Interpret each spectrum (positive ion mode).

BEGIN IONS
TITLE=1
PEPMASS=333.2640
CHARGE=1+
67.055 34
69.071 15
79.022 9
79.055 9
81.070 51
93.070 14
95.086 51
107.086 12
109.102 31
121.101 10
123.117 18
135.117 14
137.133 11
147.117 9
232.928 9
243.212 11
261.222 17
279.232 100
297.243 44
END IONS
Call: Likely formula C18H36O5 ([M+H]+, ion C18H37O5+). Class: Fatty Acyls. (p = 0.96).
Fragment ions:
  m/z 297.243 C18H33O3+
  m/z 279.232 C18H31O2+
  m/z 261.222 C18H29O+
  m/z 243.212 C18H27+
  m/z 147.117 C11H15+
  m/z 137.133 C10H17+
  m/z 135.117 C10H15+
  m/z 123.117 C9H15+
  m/z 121.101 C9H13+
  m/z 109.102 C8H13+
  m/z 107.086 C8H11+
  m/z 95.086 C7H11+
  m/z 93.070 C7H9+
  m/z 81.070 C6H9+
  m/z 79.055 C6H7+
  m/z 69.071 C5H9+
  m/z 67.055 C5H7+

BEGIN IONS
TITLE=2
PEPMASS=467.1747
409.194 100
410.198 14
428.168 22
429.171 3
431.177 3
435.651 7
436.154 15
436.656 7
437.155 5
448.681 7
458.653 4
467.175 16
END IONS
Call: No confident match or formula.

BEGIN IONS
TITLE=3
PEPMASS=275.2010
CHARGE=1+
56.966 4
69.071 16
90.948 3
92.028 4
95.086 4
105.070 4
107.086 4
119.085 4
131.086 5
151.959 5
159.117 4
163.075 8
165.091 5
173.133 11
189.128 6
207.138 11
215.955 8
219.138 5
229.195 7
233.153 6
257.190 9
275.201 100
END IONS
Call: Ion formula C18H27O2+; adduct and structure open. (p = 0.96).
Fragment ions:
  m/z 275.201 precursor
  m/z 257.190 C18H25O+
  m/z 233.153 C15H21O2+
  m/z 229.195 C17H25+
  m/z 219.138 C14H19O2+
  m/z 207.138 C13H19O2+
  m/z 189.128 C13H17O+
  m/z 173.133 C13H17+
  m/z 165.091 C10H13O2+
  m/z 163.075 C10H11O2+
  m/z 159.117 C12H15+
  m/z 131.086 C10H11+
  m/z 119.085 C9H11+
  m/z 107.086 C8H11+
  m/z 105.070 C8H9+
  m/z 95.086 C7H11+
  m/z 69.071 C5H9+

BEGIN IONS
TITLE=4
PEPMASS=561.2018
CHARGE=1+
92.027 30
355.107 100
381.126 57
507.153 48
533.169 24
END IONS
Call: Formula only (level 4): C24H26F2N8O6, [M+H]+.
Fragment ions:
  m/z 533.169 C22H23F2N8O6+
  m/z 507.153 C20H21F2N8O6+

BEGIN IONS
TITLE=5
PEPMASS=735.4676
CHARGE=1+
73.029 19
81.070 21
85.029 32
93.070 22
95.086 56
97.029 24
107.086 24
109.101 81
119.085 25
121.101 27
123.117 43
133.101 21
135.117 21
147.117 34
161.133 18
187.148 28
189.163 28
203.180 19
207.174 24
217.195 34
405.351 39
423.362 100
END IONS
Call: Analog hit: Cauloside C | CC1(C)CCC2(C(=O)O)CCC3(C)C(=CCC4C5(C)CCC(OC6OCC(O)C(O)C6OC6OC(CO)C(O)C(O)C6O)C(C)(CO)C5CCC43C)C2C1 | [M+H]+ | delta -31.9898 | -O2. Ion C41H67O11+, neutral C41H66O11. The link is tentative.
Fragment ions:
  m/z 423.362 C30H47O+
  m/z 405.351 C30H45+
  m/z 217.195 C16H25+
  m/z 207.174 C14H23O+
  m/z 203.180 C15H23+
  m/z 189.163 C14H21+
  m/z 187.148 C14H19+
  m/z 161.133 C12H17+
  m/z 147.117 C11H15+
  m/z 135.117 C10H15+
  m/z 133.101 C10H13+
  m/z 121.101 C9H13+
  m/z 119.085 C9H11+
  m/z 109.101 C8H13+
  m/z 107.086 C8H11+
  m/z 97.029 C5H5O2+
  m/z 95.086 C7H11+
  m/z 93.070 C7H9+
  m/z 85.029 C4H5O2+
  m/z 81.070 C6H9+
  m/z 73.029 C3H5O2+
